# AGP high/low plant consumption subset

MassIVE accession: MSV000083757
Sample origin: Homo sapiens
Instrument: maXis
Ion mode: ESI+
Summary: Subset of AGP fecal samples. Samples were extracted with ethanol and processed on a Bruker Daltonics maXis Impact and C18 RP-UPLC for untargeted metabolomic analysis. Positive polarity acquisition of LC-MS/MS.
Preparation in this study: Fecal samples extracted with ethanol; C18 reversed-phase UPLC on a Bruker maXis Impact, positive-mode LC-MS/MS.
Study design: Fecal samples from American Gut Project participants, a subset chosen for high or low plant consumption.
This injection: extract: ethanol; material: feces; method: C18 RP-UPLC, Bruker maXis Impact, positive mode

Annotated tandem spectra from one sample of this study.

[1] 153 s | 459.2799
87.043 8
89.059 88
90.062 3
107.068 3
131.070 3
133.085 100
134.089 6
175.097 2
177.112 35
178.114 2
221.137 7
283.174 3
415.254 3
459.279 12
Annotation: Neutral formula C20H42O11 ([M+H]+); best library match decaethylene glycol, SMILES OCCOCCOCCOCCOCCOCCOCCOCCOCCOCCO.
Peak formulas, by exact mass: 87.043 = C4H7O2+; 89.059 = C4H9O2+; 131.070 = C6H11O3+; 133.085 = C6H13O3+; 177.112 = C8H17O4+; 221.137 = C10H21O5+; 283.174 = C12H27O7+; 459.279 = C20H43O11+ (precursor)

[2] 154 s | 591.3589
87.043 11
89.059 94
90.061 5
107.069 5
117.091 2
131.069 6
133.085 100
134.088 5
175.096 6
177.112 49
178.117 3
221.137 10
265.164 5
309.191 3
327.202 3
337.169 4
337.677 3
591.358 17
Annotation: C26H54O14, seen as [M+H]+. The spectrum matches HO-PEG13-OH, OCCOCCOCCOCCOCCOCCOCCOCCOCCOCCOCCOCCOCCO (MSI level 2).
Peak formulas, by exact mass: 87.043 = C4H7O2+; 89.059 = C4H9O2+; 117.091 = C6H13O2+; 131.069 = C6H11O3+; 133.085 = C6H13O3+; 175.096 = C8H15O4+; 177.112 = C8H17O4+; 221.137 = C10H21O5+; 265.164 = C12H25O6+; 591.358 = C26H55O14+ (precursor)

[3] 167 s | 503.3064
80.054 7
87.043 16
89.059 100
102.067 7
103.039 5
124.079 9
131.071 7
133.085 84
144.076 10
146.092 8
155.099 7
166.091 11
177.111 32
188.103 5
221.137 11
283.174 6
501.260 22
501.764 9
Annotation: [M+H]+ of C22H46O12. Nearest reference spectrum undecaethylene glycol, OCCOCCOCCOCCOCCOCCOCCOCCOCCOCCOCCO; the fit is partial, so an isomer is as likely.
Peak formulas, by exact mass: 87.043 = C4H7O2+; 89.059 = C4H9O2+; 133.085 = C6H13O3+; 177.111 = C8H17O4+; 221.137 = C10H21O5+; 283.174 = C12H27O7+

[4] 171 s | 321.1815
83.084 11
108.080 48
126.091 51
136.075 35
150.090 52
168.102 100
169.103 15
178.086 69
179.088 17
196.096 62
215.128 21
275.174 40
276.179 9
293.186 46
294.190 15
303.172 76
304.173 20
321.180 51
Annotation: Likely formula C17H24N2O4 ([M+H]+, ion C17H25N2O4+). (p = 0.90).
Peak formulas, by exact mass: 83.084 = C6H11+; 108.080 = C7H10N+; 126.091 = C7H12NO+; 136.075 = C8H10NO+; 150.090 = C9H12NO+; 168.102 = C9H14NO2+; 178.086 = C10H12NO2+; 196.096 = C10H14NO3+; 215.128 = C14H17NO+•; 275.174 = C16H23N2O2+; 293.186 = C16H25N2O3+; 321.180 = C17H25N2O4+ (precursor)

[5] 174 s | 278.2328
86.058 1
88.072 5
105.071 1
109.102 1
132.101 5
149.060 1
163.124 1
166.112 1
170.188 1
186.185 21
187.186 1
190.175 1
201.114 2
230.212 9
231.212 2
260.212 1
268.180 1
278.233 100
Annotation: Unknown.

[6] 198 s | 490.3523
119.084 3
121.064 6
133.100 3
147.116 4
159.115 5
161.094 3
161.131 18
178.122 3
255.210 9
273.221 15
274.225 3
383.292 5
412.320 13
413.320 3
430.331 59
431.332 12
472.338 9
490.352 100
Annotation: Likely formula C29H47NO5 ([M+H]+, ion C29H48NO5+). Class: Steroids and steroid derivatives. (p = 0.93).
Structure candidates for C29H47NO5 [M+H]+, most likely first: CC(=O)OC1CC(CO)CNC12OC1CC3C4CCC5CC(O)CCC5(C)C4CCC3(C)C1C2C (in silico) (0.15); CC(=O)OC1CCC2(C)C(CCC3C2CCC2(C)C3CC3OC4(NCC(CO)CC4O)C(C)C32)C1 (in silico) (0.03); something else (0.82)
Peak formulas, by exact mass: 119.084 = C9H11+; 121.064 = C8H9O+; 133.100 = C10H13+; 147.116 = C11H15+; 159.115 = C12H15+; 161.131 = C12H17+; 178.122 = C11H16NO+; 255.210 = C19H27+; 273.221 = C19H29O+; 383.292 = C26H39O2+; 412.320 = C27H42NO2+; 430.331 = C27H44NO3+; 472.338 = C29H46NO4+; 490.352 = C29H48NO5+ (precursor)

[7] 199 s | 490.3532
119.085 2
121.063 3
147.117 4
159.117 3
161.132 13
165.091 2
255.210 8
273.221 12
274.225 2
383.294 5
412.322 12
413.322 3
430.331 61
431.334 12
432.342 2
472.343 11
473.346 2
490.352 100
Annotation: Likely formula C29H47NO5 ([M+H]+, ion C29H48NO5+). Class: Steroids and steroid derivatives. (p = 0.94).
Structure candidates for C29H47NO5 [M+H]+, most likely first: CC(=O)OC1CC(CO)CNC12OC1CC3C4CCC5CC(O)CCC5(C)C4CCC3(C)C1C2C (in silico) (0.15); CC(=O)OC1CCC2(C)C(CCC3C2CCC2(C)C3CC3OC4(NCC(CO)CC4O)C(C)C32)C1 (in silico) (0.03); something else (0.82)
Peak formulas, by exact mass: 121.063 = C8H9O+; 147.117 = C11H15+; 161.132 = C12H17+; 255.210 = C19H27+; 273.221 = C19H29O+; 383.294 = C26H39O2+; 413.322 = C24H45O5+; 430.331 = C27H44NO3+; 490.352 = C29H48NO5+ (precursor)

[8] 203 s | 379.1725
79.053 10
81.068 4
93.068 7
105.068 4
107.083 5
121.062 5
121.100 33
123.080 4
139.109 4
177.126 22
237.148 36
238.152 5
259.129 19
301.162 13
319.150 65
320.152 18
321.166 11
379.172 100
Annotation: Likely formula C18H28O7 ([M+Na]+, ion C18H28NaO7+). (p = 0.95).
Peak formulas, by exact mass: 79.053 = C6H7+; 93.068 = C7H9+; 121.062 = C6H10NaO+; 121.100 = C9H13+; 123.080 = C8H11O+; 139.109 = C7H16NaO+; 177.126 = C12H17O+; 237.148 = C14H21O3+; 259.129 = C14H20NaO3+; 319.150 = C16H24NaO5+; 321.166 = C16H26NaO5+; 379.172 = C18H28NaO7+ (precursor)

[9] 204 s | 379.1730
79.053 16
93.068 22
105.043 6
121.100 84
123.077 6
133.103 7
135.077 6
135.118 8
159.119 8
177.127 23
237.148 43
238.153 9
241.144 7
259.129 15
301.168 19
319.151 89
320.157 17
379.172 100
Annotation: Likely formula C18H28O7 ([M+Na]+, ion C18H28NaO7+). Class: Carboxylic acids and derivatives. (p = 0.98).
Peak formulas, by exact mass: 79.053 = C6H7+; 93.068 = C7H9+; 121.100 = C9H13+; 123.077 = C6H12NaO+; 135.077 = C7H12NaO+; 237.148 = C14H21O3+; 259.129 = C14H20NaO3+; 379.172 = C18H28NaO7+ (precursor)

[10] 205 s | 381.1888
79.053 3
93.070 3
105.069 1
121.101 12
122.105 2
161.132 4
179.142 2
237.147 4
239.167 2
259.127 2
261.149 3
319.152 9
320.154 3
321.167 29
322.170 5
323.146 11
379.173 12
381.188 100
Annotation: Likely formula C18H30O7 ([M+Na]+, ion C18H30NaO7+). (p = 0.99).
Structure candidates for C18H30O7 [M+Na]+, most likely first: 2-[6-(2,4-diacetyloxybutyl)-3-methyloxan-2-yl]ethyl acetate, CC(=O)OCCC(CC1CCC(C)C(CCOC(C)=O)O1)OC(C)=O (0.16); something else (0.84)
Peak formulas, by exact mass: 79.053 = C6H7+; 93.070 = C7H9+; 105.069 = C8H9+; 121.101 = C9H13+; 161.132 = C12H17+; 179.142 = C12H19O+; 237.147 = C14H21O3+; 381.188 = C18H30NaO7+ (precursor)

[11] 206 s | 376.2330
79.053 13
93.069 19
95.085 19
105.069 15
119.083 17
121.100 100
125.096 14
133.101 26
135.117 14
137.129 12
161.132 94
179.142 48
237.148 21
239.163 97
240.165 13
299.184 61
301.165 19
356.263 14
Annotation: Likely formula C18H30O7 ([M+NH4]+, ion C18H34NO7+). (p = 0.95).
Peak formulas, by exact mass: 79.053 = C6H7+; 93.069 = C7H9+; 95.085 = C7H11+; 105.069 = C8H9+; 121.100 = C9H13+; 125.096 = C8H13O+; 133.101 = C10H13+; 161.132 = C12H17+; 179.142 = C12H19O+; 239.163 = C14H23O3+; 299.184 = C16H27O5+

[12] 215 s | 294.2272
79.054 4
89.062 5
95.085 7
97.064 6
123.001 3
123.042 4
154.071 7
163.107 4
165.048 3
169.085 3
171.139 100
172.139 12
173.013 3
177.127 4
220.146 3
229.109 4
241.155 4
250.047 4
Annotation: No confident match or formula.

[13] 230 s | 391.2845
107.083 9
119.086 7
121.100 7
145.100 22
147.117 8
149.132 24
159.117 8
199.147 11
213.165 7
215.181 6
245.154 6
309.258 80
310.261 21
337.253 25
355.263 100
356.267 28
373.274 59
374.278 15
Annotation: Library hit: 12-Ketolithocholic acid; C24H38O4; [M+H]+; CC(CCC(=O)O)C1CCC2C3CCC4CC(O)CCC4(C)C3CC(=O)C12C.
Peak formulas, by exact mass: 119.086 = C9H11+; 121.100 = C9H13+; 145.100 = C11H13+; 149.132 = C11H17+; 159.117 = C12H15+; 199.147 = C15H19+; 355.263 = C24H35O2+

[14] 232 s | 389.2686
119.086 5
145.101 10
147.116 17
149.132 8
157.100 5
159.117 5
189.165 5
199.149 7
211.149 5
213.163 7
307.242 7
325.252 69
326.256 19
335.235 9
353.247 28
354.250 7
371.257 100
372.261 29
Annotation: Ion formula C24H37O4+; adduct and structure open. (p = 1.00).
Peak formulas, by exact mass: 119.086 = C9H11+; 145.101 = C11H13+; 147.116 = C11H15+; 149.132 = C11H17+; 157.100 = C12H13+; 159.117 = C12H15+; 213.163 = C16H21+; 325.252 = C23H33O+; 335.235 = C24H31O+; 353.247 = C24H33O2+; 371.257 = C24H35O3+

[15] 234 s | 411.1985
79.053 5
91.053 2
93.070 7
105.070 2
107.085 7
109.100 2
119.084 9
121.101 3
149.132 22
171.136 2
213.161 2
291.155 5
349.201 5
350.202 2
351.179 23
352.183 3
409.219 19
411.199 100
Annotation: Likely formula C19H32O8 ([M+Na]+, ion C19H32NaO8+). Class: Carboxylic acids and derivatives. (p = 0.95).
Peak formulas, by exact mass: 79.053 = C6H7+; 91.053 = C7H7+; 93.070 = C7H9+; 105.070 = C8H9+; 107.085 = C8H11+; 109.100 = C8H13+; 119.084 = C9H11+; 121.101 = C9H13+; 149.132 = C11H17+; 291.155 = C15H24NaO4+; 351.179 = C19H27O6+; 411.199 = C19H32NaO8+ (precursor)

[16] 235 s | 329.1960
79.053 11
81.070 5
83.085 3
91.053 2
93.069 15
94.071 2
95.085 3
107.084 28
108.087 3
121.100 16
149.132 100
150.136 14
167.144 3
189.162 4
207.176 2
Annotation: Likely formula C17H28O6 ([M+H]+, ion C17H29O6+). (p = 0.90).
Peak formulas, by exact mass: 79.053 = C6H7+; 81.070 = C6H9+; 93.069 = C7H9+; 107.084 = C8H11+; 121.100 = C9H13+; 149.132 = C11H17+

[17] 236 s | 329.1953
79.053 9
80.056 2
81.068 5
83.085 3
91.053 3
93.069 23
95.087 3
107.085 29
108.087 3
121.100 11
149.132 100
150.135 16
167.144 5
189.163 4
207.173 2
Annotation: Likely formula C17H28O6 ([M+H]+, ion C17H29O6+). (p = 0.90).
Peak formulas, by exact mass: 79.053 = C6H7+; 93.069 = C7H9+; 107.085 = C8H11+; 121.100 = C9H13+; 149.132 = C11H17+

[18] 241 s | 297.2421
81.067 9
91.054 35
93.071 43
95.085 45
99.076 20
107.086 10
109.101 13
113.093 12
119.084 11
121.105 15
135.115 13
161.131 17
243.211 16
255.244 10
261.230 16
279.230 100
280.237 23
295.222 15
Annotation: Ion formula C18H33O3+; adduct and structure open. (p = 1.00).
Peak formulas, by exact mass: 91.054 = C7H7+; 95.085 = C7H11+; 107.086 = C8H11+; 109.101 = C8H13+; 119.084 = C9H11+; 161.131 = C12H17+; 279.230 = C18H31O2+

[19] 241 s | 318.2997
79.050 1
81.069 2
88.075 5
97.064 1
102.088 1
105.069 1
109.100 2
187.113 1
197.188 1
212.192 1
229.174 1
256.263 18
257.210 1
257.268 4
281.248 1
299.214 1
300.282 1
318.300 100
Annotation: Ion formula C18H40NO3+; adduct and structure open. (p = 0.97).
Peak formulas, by exact mass: 81.069 = C6H9+; 88.075 = C4H10NO+; 97.064 = C6H9O+; 105.069 = C8H9+; 109.100 = C8H13+; 256.263 = C16H34NO+; 318.300 = C18H40NO3+ (precursor)

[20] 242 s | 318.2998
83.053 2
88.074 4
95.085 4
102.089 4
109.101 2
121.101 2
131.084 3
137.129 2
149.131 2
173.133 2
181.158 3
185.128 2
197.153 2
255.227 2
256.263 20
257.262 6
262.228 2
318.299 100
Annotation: Ion formula C18H40NO3+; adduct and structure open. (p = 0.97).
Peak formulas, by exact mass: 88.074 = C4H10NO+; 95.085 = C7H11+; 109.101 = C8H13+; 121.101 = C9H13+; 149.131 = C11H17+; 256.263 = C16H34NO+; 318.299 = C18H40NO3+ (precursor)

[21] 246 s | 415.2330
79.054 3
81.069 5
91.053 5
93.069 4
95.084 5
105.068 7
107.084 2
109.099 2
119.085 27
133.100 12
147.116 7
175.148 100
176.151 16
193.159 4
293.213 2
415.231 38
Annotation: Likely formula C21H34O8 ([M+H]+, ion C21H35O8+). (p = 0.90).
Structure candidates for C21H34O8 [M+H]+, most likely first: CC(=O)OC(C)C=CC1=C(C)CC(OC2OC(CO)C(O)C(O)C2O)CC1(C)C (in silico) (0.11); something else (0.89)
Peak formulas, by exact mass: 81.069 = C6H9+; 91.053 = C7H7+; 105.068 = C8H9+; 119.085 = C9H11+; 133.100 = C10H13+; 147.116 = C11H15+; 175.148 = C13H19+; 415.231 = C21H35O8+ (precursor)

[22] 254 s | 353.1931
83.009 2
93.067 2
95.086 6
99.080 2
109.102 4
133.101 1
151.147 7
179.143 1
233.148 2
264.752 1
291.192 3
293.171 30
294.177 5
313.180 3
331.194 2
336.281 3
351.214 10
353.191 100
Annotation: Likely formula C17H30O6 ([M+Na]+, ion C17H30NaO6+). (p = 0.94).
Structure candidates for C17H30O6 [M+Na]+, most likely first: (3,7-diacetyloxy-2,8-dimethylnonan-5-yl) acetate, CC(=O)OC(CC(OC(C)=O)C(C)C)CC(OC(C)=O)C(C)C (0.11); 2,2-bis(acetyloxymethyl)nonyl acetate, CCCCCCCC(COC(C)=O)(COC(C)=O)COC(C)=O (0.11); something else (0.78)
Peak formulas, by exact mass: 83.009 = C2H4NaO2+; 95.086 = C7H11+; 99.080 = C6H11O+; 133.101 = C10H13+; 151.147 = C11H19+; 233.148 = C13H22NaO2+; 291.192 = C16H28NaO3+; 293.171 = C15H26NaO4+; 353.191 = C17H30NaO6+ (precursor)

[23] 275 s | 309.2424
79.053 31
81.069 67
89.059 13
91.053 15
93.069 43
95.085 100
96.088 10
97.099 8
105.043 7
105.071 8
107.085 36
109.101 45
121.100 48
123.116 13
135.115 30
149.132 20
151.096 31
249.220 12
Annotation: Ion formula C19H33O3+; adduct and structure open. (p = 1.00).
Peak formulas, by exact mass: 79.053 = C6H7+; 81.069 = C6H9+; 93.069 = C7H9+; 95.085 = C7H11+; 107.085 = C8H11+; 109.101 = C8H13+; 121.100 = C9H13+; 123.116 = C9H15+; 135.115 = C10H15+; 149.132 = C11H17+; 249.220 = C17H29O+

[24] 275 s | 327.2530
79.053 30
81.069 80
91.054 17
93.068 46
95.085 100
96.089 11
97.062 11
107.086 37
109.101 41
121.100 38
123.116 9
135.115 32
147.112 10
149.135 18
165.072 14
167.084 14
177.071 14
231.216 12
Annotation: Likely formula C19H34O4 ([M+H]+, ion C19H35O4+). Class: Fatty Acyls. (p = 0.79).
Structure candidates for C19H34O4 [M+H]+, most likely first: Avocadyne Acetate, C#CCCCCCCCCCCCC(O)CC(O)COC(C)=O (0.30); 1,2-dihydroxyheptadec-16-yn-4-yl acetate, C#CCCCCCCCCCCCC(CC(O)CO)OC(C)=O (0.05); something else (0.65)
Peak formulas, by exact mass: 79.053 = C6H7+; 81.069 = C6H9+; 91.054 = C7H7+; 93.068 = C7H9+; 95.085 = C7H11+; 107.086 = C8H11+; 109.101 = C8H13+; 121.100 = C9H13+; 123.116 = C9H15+; 135.115 = C10H15+

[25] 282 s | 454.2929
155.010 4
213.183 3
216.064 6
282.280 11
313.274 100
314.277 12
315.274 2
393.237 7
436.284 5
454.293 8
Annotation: lysophosphatidylethanolamine; LPE 16:0; C21H44NO7P; [M+H]+.
Peak formulas, by exact mass: 155.010 = C3H8O5P+; 393.237 = C19H38O6P+; 454.293 = C21H45NO7P+ (precursor)

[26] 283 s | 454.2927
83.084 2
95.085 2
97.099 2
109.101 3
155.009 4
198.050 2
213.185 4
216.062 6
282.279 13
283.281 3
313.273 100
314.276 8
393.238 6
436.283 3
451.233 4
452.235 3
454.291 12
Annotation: [M+H]+ of LPE 16:0, C21H44NO7P (rule-based lipid annotation).
Peak formulas, by exact mass: 216.062 = C5H15NO6P+; 313.273 = C19H37O3+; 393.238 = C19H38O6P+; 454.291 = C21H45NO7P+ (precursor)

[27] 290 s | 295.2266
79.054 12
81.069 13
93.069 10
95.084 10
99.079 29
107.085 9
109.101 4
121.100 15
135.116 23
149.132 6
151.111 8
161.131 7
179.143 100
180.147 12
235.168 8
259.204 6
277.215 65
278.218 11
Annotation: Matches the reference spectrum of FA 18:3;O: C18H30O3, ion [M+H]+.
Peak formulas, by exact mass: 79.054 = C6H7+; 81.069 = C6H9+; 93.069 = C7H9+; 95.084 = C7H11+; 99.079 = C6H11O+; 107.085 = C8H11+; 109.101 = C8H13+; 121.100 = C9H13+; 135.116 = C10H15+; 149.132 = C11H17+; 151.111 = C10H15O+; 161.131 = C12H17+; 179.143 = C12H19O+; 235.168 = C15H23O2+; 259.204 = C18H27O+; 277.215 = C18H29O2+

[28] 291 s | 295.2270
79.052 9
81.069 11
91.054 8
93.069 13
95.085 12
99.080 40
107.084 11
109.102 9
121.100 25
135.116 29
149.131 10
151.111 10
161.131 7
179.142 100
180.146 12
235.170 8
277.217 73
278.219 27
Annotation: FA 18:3;O, C18H30O3, [M+H]+ (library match).
Peak formulas, by exact mass: 81.069 = C6H9+; 91.054 = C7H7+; 93.069 = C7H9+; 95.085 = C7H11+; 99.080 = C6H11O+; 107.084 = C8H11+; 121.100 = C9H13+; 135.116 = C10H15+; 149.131 = C11H17+; 151.111 = C10H15O+; 161.131 = C12H17+; 179.142 = C12H19O+

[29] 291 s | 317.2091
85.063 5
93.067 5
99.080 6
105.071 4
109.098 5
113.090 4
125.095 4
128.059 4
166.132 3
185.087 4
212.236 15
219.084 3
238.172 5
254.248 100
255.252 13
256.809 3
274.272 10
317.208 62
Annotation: No confident match or formula.
